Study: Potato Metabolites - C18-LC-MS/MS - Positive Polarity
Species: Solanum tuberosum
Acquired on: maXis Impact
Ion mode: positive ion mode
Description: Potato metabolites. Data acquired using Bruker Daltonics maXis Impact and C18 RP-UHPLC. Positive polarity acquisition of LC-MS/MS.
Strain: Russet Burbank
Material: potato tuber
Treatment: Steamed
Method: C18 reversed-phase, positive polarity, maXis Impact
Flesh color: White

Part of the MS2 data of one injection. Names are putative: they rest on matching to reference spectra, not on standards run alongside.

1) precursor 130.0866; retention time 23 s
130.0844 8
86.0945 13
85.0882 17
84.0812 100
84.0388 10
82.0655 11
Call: Likely formula C6H11NO2 ([M+H]+, ion C6H12NO2+). Class: Carboxylic acids and derivatives. Confidence 0.98.
Annotated peaks: 84.0812 = C5H10N+ loss of CH2O2 | 82.0655 = C5H8N+ loss of CH4O2

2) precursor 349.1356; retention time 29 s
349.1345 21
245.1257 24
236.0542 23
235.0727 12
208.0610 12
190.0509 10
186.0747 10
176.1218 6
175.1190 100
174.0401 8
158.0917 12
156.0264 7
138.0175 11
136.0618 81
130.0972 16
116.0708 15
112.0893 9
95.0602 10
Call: Likely formula C12H20N4O8 ([M+H]+, ion C12H21N4O8+). Class: Carboxylic acids and derivatives. Confidence 0.91.
Annotated peaks: 349.1345 = C12H21N4O8+ (precursor) | 236.0542 = C11H10NO5+ | 208.0610 = C10H10NO4+ | 190.0509 = C10H8NO3+ | 186.0747 = C6H10N4O3+• | 175.1190 = C6H15N4O2+ | 174.0401 = C6H8NO5+ | 158.0917 = C6H12N3O2+ | 130.0972 = C5H12N3O+ | 116.0708 = C5H10NO2+ | 95.0602 = C5H7N2+
Ranked candidates for C12H20N4O8 [M+H]+: N=C(N)NCCCC(NC(=O)C(O)(CC(=O)O)CC(=O)O)C(=O)O 26% | N2-(2-Carboxymethyl-2-hydroxysuccinoyl)arginine, COC(=O)C(O)(CC(=O)O)C(=O)NC(CCCNC(=N)N)C(=O)O 6% | not listed 68%

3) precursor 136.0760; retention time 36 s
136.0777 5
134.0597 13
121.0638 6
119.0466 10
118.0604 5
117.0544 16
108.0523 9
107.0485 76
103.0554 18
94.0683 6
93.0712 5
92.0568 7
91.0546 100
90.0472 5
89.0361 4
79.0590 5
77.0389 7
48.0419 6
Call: Composition C8H10NO+; not identified further. Confidence 1.00.
Annotated peaks: 107.0485 = C7H7O+ loss of CH3N | 91.0546 = C7H7+ loss of CH3NO | 77.0389 = C6H5+ loss of C2H5NO

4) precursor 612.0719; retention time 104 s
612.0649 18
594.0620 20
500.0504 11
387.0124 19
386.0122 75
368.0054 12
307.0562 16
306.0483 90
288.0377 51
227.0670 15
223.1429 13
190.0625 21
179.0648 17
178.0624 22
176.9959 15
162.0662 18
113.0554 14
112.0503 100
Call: Likely formula C18H23N5O15P2 ([M+H]+, ion C18H24N5O15P2+). Class: Pyrimidine nucleotides. Confidence 0.91.
Annotated peaks: 594.0620 = C18H22N5O14P2+ loss of H2O | 178.0624 = C6H13NO3P+ | 162.0662 = C8H8N3O+ | 112.0503 = C4H6N3O+
Ranked candidates for C18H23N5O15P2 [M+H]+: Nc1ccn(C2OC3COP(=O)(O)OC4C(COP(=O)(O)OC3C2O)OC(n2ccc(=O)[nH]c2=O)C4O)c(=O)n1 11% | Nc1ccn(C2OC(COP(=O)(O)OC3C(CO)OC(n4ccc(=O)[nH]c4=O)C3O)C3OP(=O)(O)OC32)c(=O)n1 (in silico) 6% | not listed 83%

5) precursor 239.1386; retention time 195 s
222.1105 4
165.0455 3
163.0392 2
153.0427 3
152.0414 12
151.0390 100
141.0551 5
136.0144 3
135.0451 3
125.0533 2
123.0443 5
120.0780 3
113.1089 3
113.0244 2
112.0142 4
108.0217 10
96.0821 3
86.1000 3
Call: Likely formula C12H18N2O3 ([M+H]+, ion C12H19N2O3+). Confidence 0.92.
Annotated peaks: 151.0390 = C8H7O3+ loss of C4H12N2 | 141.0551 = C7H9O3+ loss of C5H10N2 | 123.0443 = C7H7O2+

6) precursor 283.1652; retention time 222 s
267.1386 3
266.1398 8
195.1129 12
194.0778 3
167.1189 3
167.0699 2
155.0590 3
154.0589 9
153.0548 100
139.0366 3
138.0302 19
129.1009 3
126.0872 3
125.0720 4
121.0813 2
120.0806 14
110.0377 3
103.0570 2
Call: Likely formula C14H22N2O4 ([M+H]+, ion C14H23N2O4+). Class: Phenols. Confidence 0.91.
Annotated peaks: 266.1398 = C14H20NO4+ loss of NH3 | 195.1129 = C10H15N2O2+ loss of C4H8O2 | 153.0548 = C8H9O3+ | 138.0302 = C7H6O3+• | 120.0806 = C8H10N+
Ranked candidates for C14H22N2O4 [M+H]+: COc1c(O)ccc(CCC(=O)NCCCCN)c1O (in silico) 14% | not listed 86%

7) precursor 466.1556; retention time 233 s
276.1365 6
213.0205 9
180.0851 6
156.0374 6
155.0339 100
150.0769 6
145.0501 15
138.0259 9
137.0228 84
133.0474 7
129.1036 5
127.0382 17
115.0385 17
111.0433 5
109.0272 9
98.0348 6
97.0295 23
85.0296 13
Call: Likely formula C18H24O13 ([M+NH4]+, ion C18H28NO13+). Confidence 0.94.
Annotated peaks: 155.0339 = C7H7O4+ | 150.0769 = C5H12NO4+ | 145.0501 = C6H9O4+ | 137.0228 = C7H5O3+ | 127.0382 = C6H7O3+ | 115.0385 = C5H7O3+ | 111.0433 = C6H7O2+

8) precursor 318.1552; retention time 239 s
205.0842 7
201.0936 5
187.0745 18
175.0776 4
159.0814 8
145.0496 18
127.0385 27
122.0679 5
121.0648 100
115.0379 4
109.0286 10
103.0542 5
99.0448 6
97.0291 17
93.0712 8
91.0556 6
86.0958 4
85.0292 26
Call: [M+NH4]+ of C14H20O7. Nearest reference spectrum Salidroside, OCC1OC(OCCc2ccc(O)cc2)C(O)C(O)C1O; the fit is partial, so an isomer is as likely. Could also be 2-[4-(2-hydroxyethyl)phenoxy]-6-(hydroxymethyl)oxane-3,4,5-triol (OCCc1ccc(OC2OC(CO)C(O)C(O)C2O)cc1).
Annotated peaks: 187.0745 = C12H11O2+ | 145.0496 = C6H9O4+ | 127.0385 = C6H7O3+ | 121.0648 = C8H9O+ | 109.0286 = C6H5O2+ | 99.0448 = C5H7O2+ | 97.0291 = C5H5O2+ | 85.0292 = C4H5O2+

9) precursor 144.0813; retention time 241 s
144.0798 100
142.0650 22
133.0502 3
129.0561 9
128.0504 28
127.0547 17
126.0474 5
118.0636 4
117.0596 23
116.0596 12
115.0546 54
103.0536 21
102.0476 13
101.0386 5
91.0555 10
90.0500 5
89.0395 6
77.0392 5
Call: Composition C10H10N+; not identified further. Class: Indoles and derivatives. Confidence 1.00.
Annotated peaks: 144.0798 = C10H10N+ (precursor) | 128.0504 = C9H6N+ loss of CH4 | 127.0547 = C10H7+ loss of NH3 | 115.0546 = C9H7+ loss of CH3N | 103.0536 = C8H7+ loss of C2H3N | 101.0386 = C8H5+ loss of C2H5N | 77.0392 = C6H5+ loss of C4H5N

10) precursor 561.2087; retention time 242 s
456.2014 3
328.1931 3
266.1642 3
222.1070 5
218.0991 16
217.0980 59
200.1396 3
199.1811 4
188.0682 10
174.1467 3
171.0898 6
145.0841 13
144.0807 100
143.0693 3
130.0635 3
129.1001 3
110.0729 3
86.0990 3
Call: No annotation.

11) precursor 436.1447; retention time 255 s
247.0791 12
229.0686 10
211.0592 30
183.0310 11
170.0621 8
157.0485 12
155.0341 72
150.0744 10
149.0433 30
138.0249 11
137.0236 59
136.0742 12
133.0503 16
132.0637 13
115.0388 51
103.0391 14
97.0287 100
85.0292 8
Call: Likely formula C17H22O12 ([M+NH4]+, ion C17H26NO12+). Confidence 0.97.
Annotated peaks: 211.0592 = C10H11O5+ | 157.0485 = C7H9O4+ | 155.0341 = C7H7O4+ | 137.0236 = C7H5O3+ | 133.0503 = C5H9O4+ | 115.0388 = C5H7O3+ | 103.0391 = C4H7O3+ | 97.0287 = C5H5O2+ | 85.0292 = C4H5O2+

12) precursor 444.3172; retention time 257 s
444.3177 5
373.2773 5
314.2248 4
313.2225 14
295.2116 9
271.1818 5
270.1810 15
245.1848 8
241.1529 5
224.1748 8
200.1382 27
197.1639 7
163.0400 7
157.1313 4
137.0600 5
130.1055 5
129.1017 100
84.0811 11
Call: Likely formula C21H41N5O5 ([M+H]+, ion C21H42N5O5+). Confidence 0.96.
Annotated peaks: 444.3177 = C21H42N5O5+ (precursor) | 313.2225 = C15H29N4O3+ | 295.2116 = C15H27N4O2+ | 270.1810 = C13H24N3O3+ | 245.1848 = C12H25N2O3+ | 224.1748 = C12H22N3O+ | 200.1382 = C9H18N3O2+ | 197.1639 = C11H21N2O+ | 137.0600 = C8H9O2+ | 84.0811 = C5H10N+

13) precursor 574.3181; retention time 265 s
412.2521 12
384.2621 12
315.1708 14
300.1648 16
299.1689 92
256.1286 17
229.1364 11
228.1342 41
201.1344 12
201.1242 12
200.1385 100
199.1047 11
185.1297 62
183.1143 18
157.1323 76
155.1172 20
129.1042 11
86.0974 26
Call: Likely formula C24H43N7O9 ([M+H]+, ion C24H44N7O9+). Confidence 0.94.
Annotated peaks: 315.1708 = C18H23N2O3+ | 256.1286 = C11H18N3O4+ | 228.1342 = C10H18N3O3+ | 201.1344 = C8H17N4O2+ | 201.1242 = C9H17N2O3+ | 200.1385 = C9H18N3O2+ | 199.1047 = C4H15N4O5+ | 155.1172 = C8H15N2O+

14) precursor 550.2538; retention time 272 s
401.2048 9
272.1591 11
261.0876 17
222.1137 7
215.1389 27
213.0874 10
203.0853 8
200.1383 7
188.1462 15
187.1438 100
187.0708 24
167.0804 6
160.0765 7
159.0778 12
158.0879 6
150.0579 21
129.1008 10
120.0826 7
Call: Likely formula C22H39N5O9S ([M+H]+, ion C22H40N5O9S+). Confidence 0.96.
Annotated peaks: 222.1137 = C12H16NO3+ | 215.1389 = C10H19N2O3+ | 213.0874 = C9H13N2O4+ | 200.1383 = C9H18N3O2+ | 187.1438 = C9H19N2O2+ | 187.0708 = C7H11N2O4+ | 160.0765 = C10H10NO+ | 150.0579 = C5H12NO2S+

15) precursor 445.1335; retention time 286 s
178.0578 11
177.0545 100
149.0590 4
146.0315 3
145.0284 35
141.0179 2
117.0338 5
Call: Likely formula C19H24O12 ([M+H]+, ion C19H25O12+). Class: Organooxygen compounds. Confidence 0.99.
Annotated peaks: 177.0545 = C10H9O3+ | 145.0284 = C9H5O2+ | 117.0338 = C8H5O+

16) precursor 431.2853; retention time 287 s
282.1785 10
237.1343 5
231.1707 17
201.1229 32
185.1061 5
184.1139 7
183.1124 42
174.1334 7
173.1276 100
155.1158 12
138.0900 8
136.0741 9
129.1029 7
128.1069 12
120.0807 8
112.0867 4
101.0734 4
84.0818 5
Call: Likely formula C20H38N4O6 ([M+H]+, ion C20H39N4O6+). Confidence 0.96.
Annotated peaks: 231.1707 = C11H23N2O3+ | 201.1229 = C9H17N2O3+ | 185.1061 = C12H13N2+ | 183.1124 = C9H15N2O2+ | 173.1276 = C8H17N2O2+ | 128.1069 = C7H14NO+ | 120.0807 = C8H10N+ | 112.0867 = C5H10N3+

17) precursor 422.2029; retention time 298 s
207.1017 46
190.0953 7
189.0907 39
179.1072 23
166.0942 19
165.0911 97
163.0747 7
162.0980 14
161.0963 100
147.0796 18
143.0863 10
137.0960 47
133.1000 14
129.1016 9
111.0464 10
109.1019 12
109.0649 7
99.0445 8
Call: Likely formula C18H28O10 ([M+NH4]+, ion C18H32NO10+). Confidence 0.94.
Annotated peaks: 207.1017 = C12H15O3+ | 189.0907 = C12H13O2+ | 179.1072 = C11H15O2+ | 165.0911 = C10H13O2+ | 163.0747 = C10H11O2+ | 161.0963 = C11H13O+ | 147.0796 = C10H11O+ | 143.0863 = C11H11+ | 137.0960 = C9H13O+ | 109.1019 = C8H13+ | 109.0649 = C7H9O+ | 99.0445 = C5H7O2+
Ranked candidates for C18H28O10 [M+NH4]+: CC(=CC=CCC(C)C(O)CC(=O)O)C(=O)OC1OC(CO)C(O)C(O)C1O 6% | CC(=CC=CCC(C)C(CC(=O)O)OC1OC(CO)C(O)C(O)C1O)C(=O)O 4% | not listed 90%

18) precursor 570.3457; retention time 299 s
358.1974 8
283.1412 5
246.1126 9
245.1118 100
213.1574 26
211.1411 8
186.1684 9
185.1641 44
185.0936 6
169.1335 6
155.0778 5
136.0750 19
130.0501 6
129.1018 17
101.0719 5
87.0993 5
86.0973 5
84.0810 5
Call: Likely formula C27H47N5O8 ([M+H]+, ion C27H48N5O8+). Class: Polypeptides. Confidence 0.91.
Annotated peaks: 358.1974 = C16H28N3O6+ | 211.1411 = C6H19N4O4+ | 185.1641 = C10H21N2O+ | 169.1335 = C9H17N2O+ | 136.0750 = C8H10NO+ | 130.0501 = C5H8NO3+ | 86.0973 = C5H12N+ | 84.0810 = C5H10N+

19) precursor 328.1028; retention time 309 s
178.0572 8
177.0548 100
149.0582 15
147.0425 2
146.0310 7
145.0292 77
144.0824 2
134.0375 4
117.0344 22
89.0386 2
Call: C14H14O8, seen as [M+NH4]+. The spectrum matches feruloyl malate, COc1cc(C=CC(=O)OC(CC(=O)O)C(=O)O)ccc1O (MSI level 2).
Annotated peaks: 177.0548 = C10H9O3+ feruloyl acylium | 145.0292 = C9H5O2+ | 117.0344 = C8H5O+ | 89.0386 = C7H5+

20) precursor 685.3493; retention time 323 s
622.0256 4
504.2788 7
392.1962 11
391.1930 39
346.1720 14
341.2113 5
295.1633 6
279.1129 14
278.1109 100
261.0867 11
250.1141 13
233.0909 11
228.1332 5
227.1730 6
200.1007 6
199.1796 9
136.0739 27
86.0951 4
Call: Unknown.

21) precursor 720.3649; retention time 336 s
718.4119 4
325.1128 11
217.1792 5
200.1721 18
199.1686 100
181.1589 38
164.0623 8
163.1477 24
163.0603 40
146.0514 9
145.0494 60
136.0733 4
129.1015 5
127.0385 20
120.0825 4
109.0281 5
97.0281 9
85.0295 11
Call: Likely formula C30H54O18 ([M+NH4]+, ion C30H58NO18+). Confidence 0.97.
Annotated peaks: 325.1128 = C12H21O10+ | 217.1792 = C12H25O3+ | 199.1686 = C12H23O2+ | 181.1589 = C12H21O+ | 163.1477 = C12H19+ | 163.0603 = C6H11O5+ | 145.0494 = C6H9O4+ | 127.0385 = C6H7O3+ | 109.0281 = C6H5O2+ | 97.0281 = C5H5O2+

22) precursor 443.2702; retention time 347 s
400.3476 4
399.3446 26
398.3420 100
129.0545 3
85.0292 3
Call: Unassigned.

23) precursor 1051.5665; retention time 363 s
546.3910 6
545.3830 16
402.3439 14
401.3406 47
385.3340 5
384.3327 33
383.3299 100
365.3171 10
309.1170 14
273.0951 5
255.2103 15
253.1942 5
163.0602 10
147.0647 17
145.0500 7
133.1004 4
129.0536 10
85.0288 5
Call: Composition C51H87O22+; not identified further. Confidence 0.99.
Annotated peaks: 401.3406 = C27H45O2+ | 383.3299 = C27H43O+ | 309.1170 = C12H21O9+ | 255.2103 = C19H27+ | 253.1942 = C19H25+ | 163.0602 = C6H11O5+ | 147.0647 = C6H11O4+ | 145.0500 = C6H9O4+ | 133.1004 = C10H13+ | 129.0536 = C6H9O3+ | 85.0288 = C4H5O2+

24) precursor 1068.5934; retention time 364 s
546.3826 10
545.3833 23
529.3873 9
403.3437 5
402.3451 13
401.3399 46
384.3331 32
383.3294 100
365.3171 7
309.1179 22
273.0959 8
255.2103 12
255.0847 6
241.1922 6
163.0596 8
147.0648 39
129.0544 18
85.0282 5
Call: Likely formula C51H86O22 ([M+NH4]+, ion C51H90NO22+). Class: Steroids and steroid derivatives. Confidence 0.97.
Annotated peaks: 401.3399 = C27H45O2+ | 383.3294 = C27H43O+ | 309.1179 = C12H21O9+ | 273.0959 = C12H17O7+ | 255.2103 = C19H27+ | 255.0847 = C12H15O6+ | 163.0596 = C6H11O5+ | 147.0648 = C6H11O4+ | 129.0544 = C6H9O3+ | 85.0282 = C4H5O2+

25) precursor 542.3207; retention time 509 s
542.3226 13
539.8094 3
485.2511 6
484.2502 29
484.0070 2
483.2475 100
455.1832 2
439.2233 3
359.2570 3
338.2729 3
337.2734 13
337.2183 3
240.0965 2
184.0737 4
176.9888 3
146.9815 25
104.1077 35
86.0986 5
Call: Likely formula C26H50NO7P ([M+Na]+, ion C26H50NNaO7P+). Class: Glycerophospholipids. Confidence 0.98.
Annotated peaks: 542.3226 = C26H50NNaO7P+ (precursor) | 483.2475 = C23H41NaO7P+ loss of C3H9N | 337.2734 = C21H37O3+ | 146.9815 = C2H5NaO4P+ | 104.1077 = C5H14NO+

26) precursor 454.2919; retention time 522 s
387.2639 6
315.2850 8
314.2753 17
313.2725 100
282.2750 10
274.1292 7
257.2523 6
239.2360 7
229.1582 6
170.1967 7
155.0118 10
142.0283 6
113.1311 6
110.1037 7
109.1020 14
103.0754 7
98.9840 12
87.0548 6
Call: LPE 16:0, C21H44NO7P, [M+H]+; lysophosphatidylethanolamine by its class-specific fragments. Branching and the place of the chain on the backbone are not determined.
Annotated peaks: 313.2725 = C19H37O3+ | 239.2360 = C16H31O+ | 229.1582 = C16H21O+ | 109.1020 = C8H13+ | 103.0754 = C5H11O2+ | 98.9840 = H4O4P+

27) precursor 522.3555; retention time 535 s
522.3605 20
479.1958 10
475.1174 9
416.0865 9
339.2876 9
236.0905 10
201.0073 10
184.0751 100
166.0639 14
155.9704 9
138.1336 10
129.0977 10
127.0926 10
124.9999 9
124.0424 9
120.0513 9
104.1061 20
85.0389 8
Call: Composition C26H53NO7P+; not identified further. Class: Glycerophospholipids. Confidence 0.98.
Annotated peaks: 522.3605 = C26H53NO7P+ (precursor) | 339.2876 = C21H39O3+ | 236.0905 = C12H14NO4+ | 184.0751 = C12H10NO+ | 124.9999 = C2H6O4P+ | 104.1061 = C5H14NO+

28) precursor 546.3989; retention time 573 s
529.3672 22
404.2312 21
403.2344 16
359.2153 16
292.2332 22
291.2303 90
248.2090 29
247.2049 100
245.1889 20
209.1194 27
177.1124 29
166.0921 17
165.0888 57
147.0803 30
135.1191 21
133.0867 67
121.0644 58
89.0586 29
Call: Composition C29H56NO8+; not identified further. Class: Benzene and substituted derivatives. Confidence 1.00.
Annotated peaks: 403.2344 = C20H35O8+ | 291.2303 = C19H31O2+ | 247.2049 = C17H27O+ | 245.1889 = C17H25O+ | 209.1194 = C15H15N+• | 147.0803 = C10H11O+ | 121.0644 = C8H9O+

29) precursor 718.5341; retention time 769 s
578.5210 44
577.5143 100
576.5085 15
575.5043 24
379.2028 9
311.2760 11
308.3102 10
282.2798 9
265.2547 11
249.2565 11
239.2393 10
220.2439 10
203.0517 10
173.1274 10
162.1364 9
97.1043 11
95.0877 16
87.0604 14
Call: [M+H]+ of PE 34:1, C39H76NO8P (rule-based lipid annotation). Only the total of carbons and double bonds is known.
Annotated peaks: 576.5085 = C33H71NO4P+ | 575.5043 = C37H67O4+ | 379.2028 = C21H32O4P+ | 282.2798 = C18H36NO+ | 249.2565 = C18H33+
